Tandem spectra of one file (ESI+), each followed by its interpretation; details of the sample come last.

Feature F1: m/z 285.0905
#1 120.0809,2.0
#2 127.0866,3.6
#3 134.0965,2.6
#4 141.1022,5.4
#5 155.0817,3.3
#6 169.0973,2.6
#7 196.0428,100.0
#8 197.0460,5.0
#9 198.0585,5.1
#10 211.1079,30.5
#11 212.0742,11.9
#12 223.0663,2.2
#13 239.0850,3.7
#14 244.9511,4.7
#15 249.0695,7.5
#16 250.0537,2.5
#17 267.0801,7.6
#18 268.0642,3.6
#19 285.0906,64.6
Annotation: Ion C12H17N2O4S+, likely [M+H]+ of C12H16N2O4S; structure open. Retention 1.1 min.
Fragment ions: m/z 141.1022 C7H13N2O+ | m/z 196.0428 C9H10NO2S+ (C3H7NO2 lost) | m/z 198.0585 C9H12NO2S+ (C3H5NO2 lost) | m/z 211.1079 C10H15N2O3+ (C2H2OS lost) | m/z 212.0742 C10H14NO2S+ (C2H3NO2 lost) | m/z 249.0695 C12H13N2O2S+ (2 H2O lost) | m/z 267.0801 C12H15N2O3S+ (H2O lost) | m/z 285.0906 precursor

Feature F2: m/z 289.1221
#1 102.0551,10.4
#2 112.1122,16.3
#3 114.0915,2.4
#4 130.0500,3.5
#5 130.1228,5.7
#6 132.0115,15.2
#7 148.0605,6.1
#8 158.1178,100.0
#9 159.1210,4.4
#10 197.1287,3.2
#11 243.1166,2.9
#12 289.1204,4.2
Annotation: Formula only (level 4): C12H20N2O4S, [M+H]+. Retention 1.6 min.
Fragment ions: m/z 102.0551 C4H8NO2+ | m/z 112.1122 C7H14N+ | m/z 130.1228 C7H16NO+ | m/z 132.0115 C4H6NO2S+ | m/z 148.0605 C5H10NO4+ | m/z 158.1178 C8H16NO2+ | m/z 289.1204 precursor

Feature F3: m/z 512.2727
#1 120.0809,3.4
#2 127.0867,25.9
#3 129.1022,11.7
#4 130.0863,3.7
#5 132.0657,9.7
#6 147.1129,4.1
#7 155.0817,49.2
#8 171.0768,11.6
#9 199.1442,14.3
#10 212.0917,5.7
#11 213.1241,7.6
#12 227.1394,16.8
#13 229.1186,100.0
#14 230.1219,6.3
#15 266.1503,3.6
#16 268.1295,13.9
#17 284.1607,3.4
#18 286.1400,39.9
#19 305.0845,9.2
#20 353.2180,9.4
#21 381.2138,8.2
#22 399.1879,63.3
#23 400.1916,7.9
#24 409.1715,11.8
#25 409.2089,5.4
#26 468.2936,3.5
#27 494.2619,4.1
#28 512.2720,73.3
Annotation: Ion C23H38N5O8+, likely [M+H]+ of C23H37N5O8; structure open. Retention 1.6 min.
Fragment ions: m/z 127.0867 C6H11N2O+ | m/z 129.1022 C6H13N2O+ | m/z 132.0657 C5H10NO3+ | m/z 147.1129 C6H15N2O2+ | m/z 155.0817 C7H11N2O2+ | m/z 171.0768 C7H11N2O3+ | m/z 199.1442 C10H19N2O2+ | m/z 212.0917 C10H14NO4+ | m/z 213.1241 C10H17N2O3+ | m/z 227.1394 C11H19N2O3+ | m/z 229.1186 C10H17N2O4+ | m/z 268.1295 C12H18N3O4+ | m/z 286.1400 C12H20N3O5+ | m/z 381.2138 C18H29N4O5+ | m/z 399.1879 C17H27N4O7+ | m/z 409.1715 C18H25N4O7+ | m/z 409.2089 C19H29N4O6+ | m/z 494.2619 C23H36N5O7+ (H2O lost) | m/z 512.2720 precursor

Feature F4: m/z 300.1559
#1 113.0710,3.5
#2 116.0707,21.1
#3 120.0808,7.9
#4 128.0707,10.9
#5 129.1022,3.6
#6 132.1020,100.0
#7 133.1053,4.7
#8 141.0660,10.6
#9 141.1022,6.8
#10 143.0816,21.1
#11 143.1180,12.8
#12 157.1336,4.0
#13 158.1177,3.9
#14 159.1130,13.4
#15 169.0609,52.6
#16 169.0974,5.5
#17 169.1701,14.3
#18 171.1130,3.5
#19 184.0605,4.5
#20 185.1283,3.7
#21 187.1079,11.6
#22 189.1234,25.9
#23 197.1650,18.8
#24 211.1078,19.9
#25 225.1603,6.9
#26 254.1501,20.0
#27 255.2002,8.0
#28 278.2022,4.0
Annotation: Ion C13H22N3O5+, likely [M+H]+ of C13H21N3O5; structure open. Class: Carboxylic acids and derivatives. Retention 2.0 min.
Fragment ions: m/z 116.0707 C5H10NO2+ | m/z 120.0808 C8H10N+ | m/z 128.0707 C6H10NO2+ | m/z 132.1020 C6H14NO2+ | m/z 141.0660 C6H9N2O2+ | m/z 141.1022 C7H13N2O+ | m/z 143.0816 C6H11N2O2+ | m/z 143.1180 C7H15N2O+ | m/z 159.1130 C7H15N2O2+ | m/z 169.0609 C7H9N2O3+ | m/z 169.0974 C8H13N2O2+ | m/z 169.1701 C10H21N2+ | m/z 184.0605 C8H10NO4+ | m/z 187.1079 C8H15N2O3+ | m/z 189.1234 C8H17N2O3+ | m/z 197.1650 C11H21N2O+ | m/z 211.1078 C10H15N2O3+ (C3H7NO2 lost) | m/z 225.1603 C12H21N2O2+ (CHNO3 lost) | m/z 254.1501 C12H20N3O3+ (CH2O2 lost)

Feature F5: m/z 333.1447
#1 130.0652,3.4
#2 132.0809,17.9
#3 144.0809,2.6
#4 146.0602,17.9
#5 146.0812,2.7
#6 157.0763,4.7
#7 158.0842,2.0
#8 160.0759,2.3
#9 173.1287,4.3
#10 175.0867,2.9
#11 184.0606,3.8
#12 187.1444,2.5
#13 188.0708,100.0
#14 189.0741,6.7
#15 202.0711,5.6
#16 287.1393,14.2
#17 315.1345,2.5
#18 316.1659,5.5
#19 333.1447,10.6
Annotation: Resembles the [M+H]+ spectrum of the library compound (O=C(O)CCCC(NC(Cc1c[nH]c2ccccc12)C(=O)O)C(=O)O, m/z 349.1394); the precursor differs by -O. That gives C17H20N2O5 ([M+H]+). Most simply one oxygen fewer (a deoxy form), position undetermined. Treat the relationship as a lead only. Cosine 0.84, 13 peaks. Retention 2.0 min.
Fragment ions: m/z 130.0652 C9H8N+ | m/z 132.0809 C9H10N+ | m/z 144.0809 C10H10N+ | m/z 146.0602 C9H8NO+ | m/z 146.0812 C6H12NO3+ | m/z 160.0759 C10H10NO+ | m/z 188.0708 C11H10NO2+ | m/z 202.0711 C8H12NO5+ | m/z 287.1393 C16H19N2O3+ (CH2O2 lost) | m/z 333.1447 precursor

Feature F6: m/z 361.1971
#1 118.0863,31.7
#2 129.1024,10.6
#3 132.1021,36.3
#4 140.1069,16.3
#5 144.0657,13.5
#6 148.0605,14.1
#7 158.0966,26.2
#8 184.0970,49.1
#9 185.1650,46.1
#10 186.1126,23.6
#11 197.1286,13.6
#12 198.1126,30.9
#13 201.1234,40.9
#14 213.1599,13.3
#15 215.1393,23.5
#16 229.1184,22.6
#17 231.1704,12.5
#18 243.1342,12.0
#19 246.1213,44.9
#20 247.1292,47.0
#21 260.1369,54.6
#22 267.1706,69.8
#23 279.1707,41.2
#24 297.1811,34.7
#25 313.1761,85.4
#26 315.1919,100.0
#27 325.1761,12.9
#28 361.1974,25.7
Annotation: Ion C16H29N2O7+, likely [M+H]+ of C16H28N2O7; structure open. Class: Carboxylic acids and derivatives. Retention 2.1 min.
Fragment ions: m/z 118.0863 C5H12NO2+ | m/z 129.1024 C6H13N2O+ | m/z 132.1021 C6H14NO2+ | m/z 140.1069 C8H14NO+ | m/z 144.0657 C6H10NO3+ | m/z 148.0605 C5H10NO4+ | m/z 158.0966 C11H12N+ | m/z 184.0970 C9H14NO3+ | m/z 185.1650 C10H21N2O+ | m/z 186.1126 C9H16NO3+ | m/z 197.1286 C10H17N2O2+ | m/z 198.1126 C10H16NO3+ | m/z 201.1234 C9H17N2O3+ | m/z 213.1599 C11H21N2O2+ | m/z 215.1393 C10H19N2O3+ | m/z 229.1184 C10H17N2O4+ | m/z 231.1704 C11H23N2O3+ | m/z 243.1342 C11H19N2O4+ | m/z 247.1292 C10H19N2O5+ | m/z 267.1706 C14H23N2O3+ (C2H6O4 lost) | m/z 279.1707 C15H23N2O3+ (CH6O4 lost) | m/z 297.1811 C15H25N2O4+ (CH2O2 + H2O lost) | m/z 313.1761 C15H25N2O5+ (CH4O2 lost) | m/z 315.1919 C15H27N2O5+ (CH2O2 lost) | m/z 325.1761 C16H25N2O5+ (2 H2O lost) | m/z 361.1974 precursor

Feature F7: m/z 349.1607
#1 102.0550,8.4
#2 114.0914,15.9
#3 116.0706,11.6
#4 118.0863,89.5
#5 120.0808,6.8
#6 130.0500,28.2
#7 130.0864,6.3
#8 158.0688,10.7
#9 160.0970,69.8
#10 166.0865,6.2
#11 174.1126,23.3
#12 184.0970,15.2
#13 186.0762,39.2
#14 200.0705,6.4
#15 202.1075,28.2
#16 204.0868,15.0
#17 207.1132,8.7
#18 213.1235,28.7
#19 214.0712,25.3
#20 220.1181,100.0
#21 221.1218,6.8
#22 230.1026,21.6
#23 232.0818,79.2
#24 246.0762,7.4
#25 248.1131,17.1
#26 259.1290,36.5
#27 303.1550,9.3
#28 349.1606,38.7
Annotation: Ion C14H25N2O8+, likely [M+H]+ of C14H24N2O8; structure open. Class: Carboxylic acids and derivatives. Retention 2.1 min.
Fragment ions: m/z 102.0550 C4H8NO2+ | m/z 114.0914 C6H12NO+ | m/z 116.0706 C5H10NO2+ | m/z 118.0863 C5H12NO2+ | m/z 120.0808 C8H10N+ | m/z 130.0500 C5H8NO3+ | m/z 130.0864 C6H12NO2+ | m/z 160.0970 C7H14NO3+ | m/z 166.0865 C9H12NO2+ | m/z 174.1126 C8H16NO3+ | m/z 184.0970 C9H14NO3+ | m/z 186.0762 C8H12NO4+ | m/z 200.0705 C12H10NO2+ | m/z 202.1075 C9H16NO4+ | m/z 204.0868 C8H14NO5+ | m/z 207.1132 C11H15N2O2+ | m/z 213.1235 C10H17N2O3+ | m/z 214.0712 C9H12NO5+ | m/z 220.1181 C9H18NO5+ | m/z 230.1026 C10H16NO5+ | m/z 232.0818 C9H14NO6+ | m/z 246.0762 C13H12NO4+ | m/z 248.1131 C10H18NO6+ | m/z 259.1290 C11H19N2O5+ (C3H6O3 lost) | m/z 303.1550 C13H23N2O6+ (CH2O2 lost) | m/z 349.1606 precursor

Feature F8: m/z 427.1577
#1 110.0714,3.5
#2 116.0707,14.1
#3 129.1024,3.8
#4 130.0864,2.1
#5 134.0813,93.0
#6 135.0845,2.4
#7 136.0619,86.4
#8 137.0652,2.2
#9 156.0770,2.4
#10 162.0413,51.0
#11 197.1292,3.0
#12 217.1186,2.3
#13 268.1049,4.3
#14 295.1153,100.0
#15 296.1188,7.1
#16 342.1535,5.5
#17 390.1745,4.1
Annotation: Ion C16H23N6O8+, likely [M+H]+ of C16H22N6O8; structure open. Class: Purine nucleosides. Retention 2.1 min.
Chance of each structure for C16H22N6O8 [M+H]+: COC(=O)C(NC(=O)Nc1ncnc2c1ncn2C1OC(CO)C(O)C1O)C(C)O (in silico) 0.10 | CCC(O)C(NC(=O)Nc1ncnc2c1ncn2C1OC(CO)C(O)C1O)C(=O)O 0.08 | not listed 0.82
Fragment ions: m/z 116.0707 C5H10NO2+ | m/z 134.0813 C5H12NO3+ | m/z 136.0619 C5H6N5+ | m/z 162.0413 C6H4N5O+ | m/z 268.1049 C10H14N5O4+ | m/z 295.1153 C11H15N6O4+

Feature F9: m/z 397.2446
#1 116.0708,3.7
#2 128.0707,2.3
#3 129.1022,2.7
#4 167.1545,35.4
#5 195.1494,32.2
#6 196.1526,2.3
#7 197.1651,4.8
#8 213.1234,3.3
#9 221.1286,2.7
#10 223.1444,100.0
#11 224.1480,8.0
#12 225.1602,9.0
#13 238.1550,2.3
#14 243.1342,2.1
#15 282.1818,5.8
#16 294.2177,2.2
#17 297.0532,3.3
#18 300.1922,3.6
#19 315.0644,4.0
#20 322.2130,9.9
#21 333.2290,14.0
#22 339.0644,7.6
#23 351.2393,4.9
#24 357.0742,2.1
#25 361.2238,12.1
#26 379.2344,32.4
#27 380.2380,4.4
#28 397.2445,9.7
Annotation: Ion C19H33N4O5+, likely [M+H]+ of C19H32N4O5; structure open. Class: Carboxylic acids and derivatives. Retention 2.2 min.
Fragment ions: m/z 167.1545 C10H19N2+ | m/z 195.1494 C11H19N2O+ | m/z 197.1651 C11H21N2O+ | m/z 223.1444 C12H19N2O2+ | m/z 225.1602 C12H21N2O2+ | m/z 282.1818 C14H24N3O3+ | m/z 322.2130 C17H28N3O3+ (C2H5NO2 lost) | m/z 333.2290 C18H29N4O2+ (CH2O2 + H2O lost) | m/z 351.2393 C18H31N4O3+ (CH2O2 lost) | m/z 361.2238 C19H29N4O3+ (2 H2O lost) | m/z 379.2344 C19H31N4O4+ (H2O lost) | m/z 397.2445 precursor

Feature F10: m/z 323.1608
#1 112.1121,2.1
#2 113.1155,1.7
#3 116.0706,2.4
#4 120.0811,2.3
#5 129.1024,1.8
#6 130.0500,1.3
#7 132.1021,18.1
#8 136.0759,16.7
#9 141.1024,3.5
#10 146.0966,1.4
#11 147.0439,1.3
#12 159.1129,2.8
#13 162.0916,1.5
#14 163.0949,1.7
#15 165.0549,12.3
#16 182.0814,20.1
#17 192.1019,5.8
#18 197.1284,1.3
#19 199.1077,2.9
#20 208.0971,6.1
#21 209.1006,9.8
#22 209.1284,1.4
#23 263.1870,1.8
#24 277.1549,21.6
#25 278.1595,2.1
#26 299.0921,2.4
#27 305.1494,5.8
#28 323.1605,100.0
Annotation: Ion C16H23N2O5+, likely [M+H]+ of C16H22N2O5; structure open. Class: Carboxylic acids and derivatives. Retention 2.2 min.
Fragment ions: m/z 112.1121 C7H14N+ | m/z 116.0706 C5H10NO2+ | m/z 120.0811 C8H10N+ | m/z 129.1024 C6H13N2O+ | m/z 130.0500 C5H8NO3+ | m/z 132.1021 C6H14NO2+ | m/z 136.0759 C8H10NO+ | m/z 141.1024 C7H13N2O+ | m/z 146.0966 C10H12N+ | m/z 147.0439 C9H7O2+ | m/z 159.1129 C7H15N2O2+ | m/z 162.0916 C10H12NO+ | m/z 165.0549 C9H9O3+ | m/z 182.0814 C9H12NO3+ | m/z 192.1019 C11H14NO2+ | m/z 197.1284 C10H17N2O2+ | m/z 199.1077 C9H15N2O3+ | m/z 208.0971 C11H14NO3+ | m/z 209.1284 C11H17N2O2+ | m/z 277.1549 C15H21N2O3+ (CH2O2 lost) | m/z 305.1494 C16H21N2O4+ (H2O lost) | m/z 323.1605 precursor

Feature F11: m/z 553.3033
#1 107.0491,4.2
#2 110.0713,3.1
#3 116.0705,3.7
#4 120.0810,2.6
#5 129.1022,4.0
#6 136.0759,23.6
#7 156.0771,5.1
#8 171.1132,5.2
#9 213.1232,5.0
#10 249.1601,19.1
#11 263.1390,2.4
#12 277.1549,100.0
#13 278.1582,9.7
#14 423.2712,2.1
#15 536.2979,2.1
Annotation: Ion formula C30H41N4O6+; adduct and structure open. Class: Carboxylic acids and derivatives. Retention 2.2 min.
Fragment ions: m/z 107.0491 C7H7O+ | m/z 136.0759 C8H10NO+ | m/z 156.0771 C6H10N3O2+ | m/z 171.1132 C8H15N2O2+ | m/z 213.1232 C10H17N2O3+ | m/z 249.1601 C14H21N2O2+ | m/z 277.1549 C15H21N2O3+

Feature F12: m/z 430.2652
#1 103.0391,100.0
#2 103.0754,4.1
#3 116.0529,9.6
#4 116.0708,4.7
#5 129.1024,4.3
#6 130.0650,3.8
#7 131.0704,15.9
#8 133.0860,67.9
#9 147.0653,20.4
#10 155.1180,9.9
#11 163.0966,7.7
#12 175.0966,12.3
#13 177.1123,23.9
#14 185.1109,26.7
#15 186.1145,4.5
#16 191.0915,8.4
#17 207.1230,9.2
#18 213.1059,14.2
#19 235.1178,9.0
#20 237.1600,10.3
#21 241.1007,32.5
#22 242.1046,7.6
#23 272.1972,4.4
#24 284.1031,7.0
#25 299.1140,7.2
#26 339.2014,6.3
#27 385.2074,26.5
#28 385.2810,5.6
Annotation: Ion C18H40NO10+, likely [M+NH4]+ of C18H36O10; structure open. Retention 2.3 min.
Fragment ions: m/z 103.0391 C4H7O3+ | m/z 103.0754 C5H11O2+ | m/z 131.0704 C6H11O3+ | m/z 133.0860 C6H13O3+ | m/z 147.0653 C6H11O4+ | m/z 163.0966 C7H15O4+ | m/z 175.0966 C8H15O4+ | m/z 177.1123 C8H17O4+ | m/z 191.0915 C8H15O5+ | m/z 207.1230 C9H19O5+ | m/z 235.1178 C10H19O6+ | m/z 339.2014 C15H31O8+ (C3H9NO2 lost) | m/z 385.2074 C16H33O10+ (C2H7N lost)

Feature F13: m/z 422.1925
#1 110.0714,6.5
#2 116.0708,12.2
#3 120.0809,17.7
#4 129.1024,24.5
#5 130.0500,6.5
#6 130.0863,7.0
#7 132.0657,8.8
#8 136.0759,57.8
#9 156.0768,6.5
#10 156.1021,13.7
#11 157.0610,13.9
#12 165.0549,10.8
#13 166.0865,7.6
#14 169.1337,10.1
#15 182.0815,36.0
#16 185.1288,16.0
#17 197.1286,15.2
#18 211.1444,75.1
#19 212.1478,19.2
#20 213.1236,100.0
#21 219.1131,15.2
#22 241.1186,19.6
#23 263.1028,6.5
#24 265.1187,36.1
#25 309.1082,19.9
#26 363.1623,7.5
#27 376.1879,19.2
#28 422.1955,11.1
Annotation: Ion C20H28N3O7+, likely [M+H]+ of C20H27N3O7; structure open. Retention 2.3 min.
Fragment ions: m/z 110.0714 C5H8N3+ | m/z 116.0708 C5H10NO2+ | m/z 120.0809 C8H10N+ | m/z 129.1024 C6H13N2O+ | m/z 130.0500 C5H8NO3+ | m/z 130.0863 C6H12NO2+ | m/z 132.0657 C5H10NO3+ | m/z 136.0759 C8H10NO+ | m/z 156.0768 C6H10N3O2+ | m/z 156.1021 C8H14NO2+ | m/z 157.0610 C6H9N2O3+ | m/z 165.0549 C9H9O3+ | m/z 166.0865 C9H12NO2+ | m/z 169.1337 C9H17N2O+ | m/z 182.0815 C9H12NO3+ | m/z 185.1288 C9H17N2O2+ | m/z 197.1286 C10H17N2O2+ | m/z 211.1444 C11H19N2O2+ | m/z 213.1236 C10H17N2O3+ | m/z 219.1131 C12H15N2O2+ | m/z 241.1186 C11H17N2O4+ | m/z 263.1028 C13H15N2O4+ | m/z 265.1187 C13H17N2O4+ | m/z 309.1082 C14H17N2O6+ | m/z 376.1879 C19H26N3O5+ (CH2O2 lost) | m/z 422.1955 precursor

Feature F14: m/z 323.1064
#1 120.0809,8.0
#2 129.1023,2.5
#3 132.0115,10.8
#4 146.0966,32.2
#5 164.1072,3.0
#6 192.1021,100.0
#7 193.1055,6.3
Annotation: C15H19N2O4S+ fits the precursor and fragments; [M+H]+ of C15H18N2O4S. Structure not assigned. Retention 2.3 min.
Fragment ions: m/z 120.0809 C8H10N+ | m/z 132.0115 C4H6NO2S+ | m/z 146.0966 C10H12N+ | m/z 192.1021 C11H14NO2+

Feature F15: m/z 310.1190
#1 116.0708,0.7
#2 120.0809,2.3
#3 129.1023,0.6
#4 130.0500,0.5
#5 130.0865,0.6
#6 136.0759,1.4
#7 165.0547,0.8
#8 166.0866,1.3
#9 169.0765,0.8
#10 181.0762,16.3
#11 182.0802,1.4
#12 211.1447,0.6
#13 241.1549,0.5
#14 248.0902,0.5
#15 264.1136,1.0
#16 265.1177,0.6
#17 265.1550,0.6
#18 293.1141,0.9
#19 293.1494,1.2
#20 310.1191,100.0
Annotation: Ion formula probably C17H16N3O3+. Retention 2.4 min.
Fragment ions: m/z 116.0708 C5H10NO2+ | m/z 120.0809 C8H10N+ | m/z 136.0759 C8H10NO+ | m/z 165.0547 C9H9O3+ | m/z 166.0866 C9H12NO2+ | m/z 169.0765 C11H9N2+ | m/z 181.0762 C12H9N2+ | m/z 264.1136 C16H14N3O+ (CH2O2 lost) | m/z 310.1191 precursor

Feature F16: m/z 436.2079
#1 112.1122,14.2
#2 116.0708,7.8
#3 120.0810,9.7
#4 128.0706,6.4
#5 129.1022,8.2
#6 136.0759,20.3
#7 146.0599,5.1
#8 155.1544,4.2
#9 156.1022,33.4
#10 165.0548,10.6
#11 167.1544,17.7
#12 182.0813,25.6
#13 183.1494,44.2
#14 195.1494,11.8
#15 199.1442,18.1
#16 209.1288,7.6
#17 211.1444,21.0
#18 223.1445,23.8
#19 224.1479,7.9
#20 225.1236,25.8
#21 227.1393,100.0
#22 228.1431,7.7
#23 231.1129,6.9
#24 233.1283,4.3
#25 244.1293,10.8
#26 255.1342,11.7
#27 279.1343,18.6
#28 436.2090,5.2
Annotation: Ion C21H30N3O7+, likely [M+H]+ of C21H29N3O7; structure open. Retention 2.5 min.
Fragment ions: m/z 112.1122 C7H14N+ | m/z 116.0708 C5H10NO2+ | m/z 120.0810 C8H10N+ | m/z 128.0706 C6H10NO2+ | m/z 129.1022 C6H13N2O+ | m/z 136.0759 C8H10NO+ | m/z 146.0599 C9H8NO+ | m/z 155.1544 C9H19N2+ | m/z 156.1022 C8H14NO2+ | m/z 165.0548 C9H9O3+ | m/z 167.1544 C10H19N2+ | m/z 182.0813 C9H12NO3+ | m/z 183.1494 C10H19N2O+ | m/z 195.1494 C11H19N2O+ | m/z 199.1442 C10H19N2O2+ | m/z 209.1288 C11H17N2O2+ | m/z 211.1444 C11H19N2O2+ | m/z 223.1445 C12H19N2O2+ | m/z 225.1236 C11H17N2O3+ | m/z 227.1393 C11H19N2O3+ | m/z 231.1129 C13H15N2O2+ | m/z 233.1283 C13H17N2O2+ | m/z 244.1293 C10H18N3O4+ | m/z 255.1342 C12H19N2O4+ | m/z 279.1343 C14H19N2O4+ | m/z 436.2090 precursor

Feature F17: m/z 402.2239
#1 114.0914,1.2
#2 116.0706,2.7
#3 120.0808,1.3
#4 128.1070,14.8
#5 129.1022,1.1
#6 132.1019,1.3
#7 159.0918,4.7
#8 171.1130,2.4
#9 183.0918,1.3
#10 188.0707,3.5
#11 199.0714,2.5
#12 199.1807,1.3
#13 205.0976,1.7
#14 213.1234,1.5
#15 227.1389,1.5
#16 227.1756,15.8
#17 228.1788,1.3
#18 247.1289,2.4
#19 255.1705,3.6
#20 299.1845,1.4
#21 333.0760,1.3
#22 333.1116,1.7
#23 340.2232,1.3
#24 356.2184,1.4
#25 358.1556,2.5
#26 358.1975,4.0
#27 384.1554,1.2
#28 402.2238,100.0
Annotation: Ion C18H32N3O7+, likely [M+H]+ of C18H31N3O7; structure open. Retention 2.5 min.
Fragment ions: m/z 114.0914 C6H12NO+ | m/z 116.0706 C5H10NO2+ | m/z 120.0808 C8H10N+ | m/z 128.1070 C7H14NO+ | m/z 129.1022 C6H13N2O+ | m/z 132.1019 C6H14NO2+ | m/z 159.0918 C10H11N2+ | m/z 171.1130 C8H15N2O2+ | m/z 183.0918 C12H11N2+ | m/z 188.0707 C11H10NO2+ | m/z 199.0714 C8H11N2O4+ | m/z 199.1807 C11H23N2O+ | m/z 205.0976 C11H13N2O2+ | m/z 213.1234 C10H17N2O3+ | m/z 227.1389 C11H19N2O3+ | m/z 227.1756 C12H23N2O2+ | m/z 247.1289 C10H19N2O5+ | m/z 255.1705 C13H23N2O3+ | m/z 340.2232 C17H30N3O4+ (CH2O3 lost) | m/z 356.2184 C17H30N3O5+ (CH2O2 lost) | m/z 358.1975 C16H28N3O6+ (C2H4O lost) | m/z 402.2238 precursor

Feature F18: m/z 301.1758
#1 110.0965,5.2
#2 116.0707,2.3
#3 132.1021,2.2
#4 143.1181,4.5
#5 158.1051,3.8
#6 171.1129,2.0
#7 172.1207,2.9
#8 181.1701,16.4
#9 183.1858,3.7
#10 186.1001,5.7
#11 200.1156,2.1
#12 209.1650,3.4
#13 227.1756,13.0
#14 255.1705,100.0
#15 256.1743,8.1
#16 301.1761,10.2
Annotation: Ion C14H25N2O5+, likely [M+H]+ of C14H24N2O5; structure open. Class: Carboxylic acids and derivatives. Retention 2.6 min.
Fragment ions: m/z 110.0965 C7H12N+ | m/z 143.1181 C7H15N2O+ | m/z 181.1701 C11H21N2+ | m/z 227.1756 C12H23N2O2+ (C2H2O3 lost) | m/z 255.1705 C13H23N2O3+ (CH2O2 lost) | m/z 301.1761 precursor

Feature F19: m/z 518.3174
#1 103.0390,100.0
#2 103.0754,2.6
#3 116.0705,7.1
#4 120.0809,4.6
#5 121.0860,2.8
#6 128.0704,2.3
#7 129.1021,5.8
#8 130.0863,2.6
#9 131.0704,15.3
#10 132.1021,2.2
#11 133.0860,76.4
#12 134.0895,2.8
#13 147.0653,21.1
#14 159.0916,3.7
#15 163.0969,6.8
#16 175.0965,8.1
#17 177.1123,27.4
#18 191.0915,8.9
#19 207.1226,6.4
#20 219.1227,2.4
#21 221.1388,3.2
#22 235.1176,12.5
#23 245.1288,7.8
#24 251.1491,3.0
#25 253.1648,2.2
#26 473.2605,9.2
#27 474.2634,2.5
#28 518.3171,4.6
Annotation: Ion C22H48NO12+, likely [M+NH4]+ of C22H44O12; structure open. Retention 2.7 min.
Chance of each structure for C22H44O12 [M+NH4]+: CCOC(=O)COCCOCCOCCOCCOCCOCCOCCOCCOCCO (in silico) 0.12 | not listed 0.88
Fragment ions: m/z 103.0390 C4H7O3+ | m/z 131.0704 C6H11O3+ | m/z 133.0860 C6H13O3+ | m/z 147.0653 C6H11O4+ | m/z 163.0969 C7H15O4+ | m/z 175.0965 C8H15O4+ | m/z 177.1123 C8H17O4+ | m/z 191.0915 C8H15O5+ | m/z 207.1226 C9H19O5+ | m/z 235.1176 C10H19O6+ | m/z 473.2605 C20H41O12+ (C2H7N lost) | m/z 518.3171 precursor

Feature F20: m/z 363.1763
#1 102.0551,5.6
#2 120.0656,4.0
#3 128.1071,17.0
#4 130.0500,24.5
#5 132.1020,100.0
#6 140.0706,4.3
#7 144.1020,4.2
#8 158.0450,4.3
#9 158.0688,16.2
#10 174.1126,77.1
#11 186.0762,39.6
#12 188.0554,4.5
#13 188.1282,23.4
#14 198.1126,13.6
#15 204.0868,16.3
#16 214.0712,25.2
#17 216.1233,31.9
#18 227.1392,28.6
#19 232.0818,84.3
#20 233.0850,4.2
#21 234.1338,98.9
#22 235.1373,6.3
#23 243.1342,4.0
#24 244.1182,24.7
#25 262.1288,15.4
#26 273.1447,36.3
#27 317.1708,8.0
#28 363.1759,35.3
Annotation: Ion C15H27N2O8+, likely [M+H]+ of C15H26N2O8; structure open. Retention 2.7 min.
Fragment ions: m/z 102.0551 C4H8NO2+ | m/z 120.0656 C4H10NO3+ | m/z 128.1071 C7H14NO+ | m/z 130.0500 C5H8NO3+ | m/z 132.1020 C6H14NO2+ | m/z 140.0706 C7H10NO2+ | m/z 144.1020 C7H14NO2+ | m/z 158.0450 C6H8NO4+ | m/z 174.1126 C8H16NO3+ | m/z 186.0762 C8H12NO4+ | m/z 188.0554 C7H10NO5+ | m/z 188.1282 C9H18NO3+ | m/z 198.1126 C10H16NO3+ | m/z 204.0868 C8H14NO5+ | m/z 214.0712 C9H12NO5+ | m/z 216.1233 C10H18NO4+ | m/z 227.1392 C11H19N2O3+ | m/z 232.0818 C9H14NO6+ | m/z 234.1338 C10H20NO5+ | m/z 244.1182 C11H18NO5+ | m/z 262.1288 C11H20NO6+ | m/z 273.1447 C12H21N2O5+ (C3H6O3 lost) | m/z 317.1708 C14H25N2O6+ (CH2O2 lost) | m/z 363.1759 precursor

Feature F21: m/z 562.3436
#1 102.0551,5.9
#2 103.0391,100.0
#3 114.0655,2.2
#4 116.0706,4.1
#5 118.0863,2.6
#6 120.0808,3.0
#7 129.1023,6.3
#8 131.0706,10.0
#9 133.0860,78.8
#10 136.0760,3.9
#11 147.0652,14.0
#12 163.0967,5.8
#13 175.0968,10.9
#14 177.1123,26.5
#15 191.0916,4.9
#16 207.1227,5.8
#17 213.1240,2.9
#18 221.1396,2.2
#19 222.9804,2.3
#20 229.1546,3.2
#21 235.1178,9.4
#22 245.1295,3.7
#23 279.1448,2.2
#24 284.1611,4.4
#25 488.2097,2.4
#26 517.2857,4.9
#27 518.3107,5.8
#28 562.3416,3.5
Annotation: Ion C24H52NO13+, likely [M+NH4]+ of C24H48O13; structure open. Retention 2.8 min.
Fragment ions: m/z 103.0391 C4H7O3+ | m/z 131.0706 C6H11O3+ | m/z 133.0860 C6H13O3+ | m/z 147.0652 C6H11O4+ | m/z 163.0967 C7H15O4+ | m/z 175.0968 C8H15O4+ | m/z 177.1123 C8H17O4+ | m/z 191.0916 C8H15O5+ | m/z 207.1227 C9H19O5+ | m/z 235.1178 C10H19O6+ | m/z 517.2857 C22H45O13+ (C2H7N lost) | m/z 562.3416 precursor

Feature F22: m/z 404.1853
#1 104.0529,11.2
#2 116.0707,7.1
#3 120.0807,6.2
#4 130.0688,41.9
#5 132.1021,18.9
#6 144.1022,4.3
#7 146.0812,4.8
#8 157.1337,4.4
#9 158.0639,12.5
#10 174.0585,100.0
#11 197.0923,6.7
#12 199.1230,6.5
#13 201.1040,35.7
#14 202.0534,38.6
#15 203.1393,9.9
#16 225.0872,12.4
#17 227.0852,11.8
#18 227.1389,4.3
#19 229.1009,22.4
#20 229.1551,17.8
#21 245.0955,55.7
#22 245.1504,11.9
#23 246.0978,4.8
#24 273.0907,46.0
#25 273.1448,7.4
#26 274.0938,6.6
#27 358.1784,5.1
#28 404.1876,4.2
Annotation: Ion C17H30N3O6S+, likely [M+H]+ of C17H29N3O6S; structure open. Class: Carboxylic acids and derivatives. Retention 2.9 min.
Fragment ions: m/z 104.0529 C4H10NS+ | m/z 116.0707 C5H10NO2+ | m/z 120.0807 C8H10N+ | m/z 130.0688 C6H12NS+ | m/z 132.1021 C6H14NO2+ | m/z 144.1022 C7H14NO2+ | m/z 146.0812 C6H12NO3+ | m/z 157.1337 C8H17N2O+ | m/z 158.0639 C7H12NOS+ | m/z 174.0585 C7H12NO2S+ | m/z 197.0923 C9H13N2O3+ | m/z 199.1230 C13H15N2+ | m/z 202.0534 C8H12NO3S+ | m/z 203.1393 C9H19N2O3+ | m/z 225.0872 C10H13N2O4+ | m/z 227.0852 C10H15N2O2S+ | m/z 227.1389 C11H19N2O3+ | m/z 229.1009 C10H17N2O2S+ | m/z 229.1551 C11H21N2O3+ | m/z 245.0955 C10H17N2O3S+ | m/z 245.1504 C11H21N2O4+ | m/z 273.0907 C11H17N2O4S+ | m/z 273.1448 C12H21N2O5+ | m/z 358.1784 C16H28N3O4S+ (CH2O2 lost) | m/z 404.1876 precursor

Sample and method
Organism or sample type: Mitsuaria sp. BK037
Instrument: Q Exactive
Study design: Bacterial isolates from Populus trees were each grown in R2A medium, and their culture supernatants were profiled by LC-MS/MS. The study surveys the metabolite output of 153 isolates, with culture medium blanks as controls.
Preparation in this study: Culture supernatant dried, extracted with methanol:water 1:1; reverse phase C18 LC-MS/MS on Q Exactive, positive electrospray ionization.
Material: culture supernatant
Method: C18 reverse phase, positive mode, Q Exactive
Medium: R2A
Extract: methanol-water (1:1)
Strain: Mitsuaria sp. BK037
Data set: Populus trees 153 microbial isolates
